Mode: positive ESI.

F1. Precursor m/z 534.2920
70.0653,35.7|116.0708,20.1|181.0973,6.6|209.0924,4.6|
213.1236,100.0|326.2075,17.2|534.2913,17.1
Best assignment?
Likely formula C26H39N5O7 ([M+H]+, ion C26H40N5O7+). Eluted at 324 s.
Peaks: 70.0653 C4H8N+; 116.0708 C5H10NO2+; 181.0973 C9H13N2O2+; 209.0924 C10H13N2O3+; 213.1236 C10H17N2O3+; 326.2075 C16H28N3O4+; 534.2913 C26H40N5O7+ (precursor)

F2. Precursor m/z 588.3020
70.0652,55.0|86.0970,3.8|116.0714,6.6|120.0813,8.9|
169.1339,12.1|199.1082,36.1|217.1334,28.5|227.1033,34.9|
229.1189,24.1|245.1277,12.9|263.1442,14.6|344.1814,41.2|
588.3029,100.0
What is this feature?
Likely formula C29H41N5O8 ([M+H]+, ion C29H42N5O8+). Likely class: Polypeptides. Eluted at 313 s.
Chance of each structure for C29H41N5O8 [M+H]+: 0.17 CC(C)C(NC(=O)C(CCC(=O)O)NC(=O)C1CCCN1C(=O)C(Cc1ccccc1)NC(=O)C1CCCN1)C(=O)O (in silico); 0.05 CC(C)C(NC(=O)C(CCC(=O)O)NC(=O)C1CCCN1C(=O)C1CCCN1C(=O)C(N)Cc1ccccc1)C(=O)O (in silico); 0.78 not listed
Peaks: 70.0652 C4H8N+; 86.0970 C5H12N+; 116.0714 C5H10NO2+; 120.0813 C8H10N+; 169.1339 C9H17N2O+; 199.1082 C9H15N2O3+; 217.1334 C13H17N2O+; 227.1033 C10H15N2O4+; 229.1189 C10H17N2O4+; 245.1277 C14H17N2O2+; 344.1814 C15H26N3O6+; 588.3029 C29H42N5O8+ (precursor)

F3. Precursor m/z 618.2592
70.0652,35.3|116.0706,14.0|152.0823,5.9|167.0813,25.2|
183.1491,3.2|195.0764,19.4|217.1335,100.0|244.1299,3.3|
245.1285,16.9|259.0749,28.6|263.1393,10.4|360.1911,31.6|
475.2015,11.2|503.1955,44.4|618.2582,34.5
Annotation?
Likely formula C29H39N5O8S ([M+H]+, ion C29H40N5O8S+). Likely class: Polypeptides. Eluted at 307 s.
Chance of each structure for C29H39N5O8S [M+H]+: 0.12 CS(=O)CCC(NC(=O)C1CCC(=O)N1)C(=O)N1CCCC1C(=O)NC(Cc1ccccc1)C(=O)N1CCCC1C(=O)O (in silico); 0.88 not listed
Peaks: 70.0652 C4H8N+; 116.0706 C5H10NO2+; 152.0823 C7H10N3O+; 167.0813 C8H11N2O2+; 195.0764 C9H11N2O3+; 217.1335 C13H17N2O+; 245.1285 C14H17N2O2+; 263.1393 C14H19N2O3+; 475.2015 C23H31N4O5S+ (loss of C6H9NO3); 503.1955 C24H31N4O6S+ (loss of C5H9NO2); 618.2582 C29H40N5O8S+ (precursor)

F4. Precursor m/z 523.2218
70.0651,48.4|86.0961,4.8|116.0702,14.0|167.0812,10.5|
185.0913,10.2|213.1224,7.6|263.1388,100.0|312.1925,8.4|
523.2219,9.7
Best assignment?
Likely formula C24H34N4O7S ([M+H]+, ion C24H35N4O7S+). Likely class: Carboxylic acids and derivatives. Eluted at 323 s.
Chance of each structure for C24H34N4O7S [M+H]+: 0.22 CSCCC(NC(=O)C(N)CCC(=O)O)C(=O)N1CCCC1C(=O)NC(Cc1ccccc1)C(=O)O (in silico); 0.78 not listed
Peaks: 70.0651 C4H8N+; 86.0961 C5H12N+; 116.0702 C5H10NO2+; 167.0812 C8H11N2O2+; 185.0913 C8H13N2O3+; 213.1224 C10H17N2O3+; 263.1388 C14H19N2O3+; 312.1925 C15H26N3O4+; 523.2219 C24H35N4O7S+ (precursor)

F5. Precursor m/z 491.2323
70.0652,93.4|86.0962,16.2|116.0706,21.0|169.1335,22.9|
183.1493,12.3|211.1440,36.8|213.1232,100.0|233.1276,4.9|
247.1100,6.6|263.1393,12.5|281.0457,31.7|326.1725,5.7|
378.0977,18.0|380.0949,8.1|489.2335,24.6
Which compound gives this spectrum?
Likely formula C24H34N4O5S ([M+H]+, ion C24H35N4O5S+). Likely class: Polypeptides. Eluted at 318 s.
Chance of each structure for C24H34N4O5S [M+H]+: 0.20 CSCCC(N)C(=O)NC(Cc1ccccc1)C(=O)N1CCCC1C(=O)N1CCCC1C(=O)O (in silico); 0.80 not listed
Peaks: 70.0652 C4H8N+; 86.0962 C5H12N+; 116.0706 C5H10NO2+; 169.1335 C9H17N2O+; 183.1493 C10H19N2O+; 211.1440 C11H19N2O2+; 213.1232 C10H17N2O3+; 233.1276 C13H17N2O2+; 263.1393 C14H19N2O3+; 281.0457 C11H11N3O4S+•

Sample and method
Species: Burkholderia thailandensis
Acquired on: impact II
Preparation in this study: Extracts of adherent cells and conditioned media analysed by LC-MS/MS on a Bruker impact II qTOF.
Strain: E264
Material: bacterial culture extract
Dataset: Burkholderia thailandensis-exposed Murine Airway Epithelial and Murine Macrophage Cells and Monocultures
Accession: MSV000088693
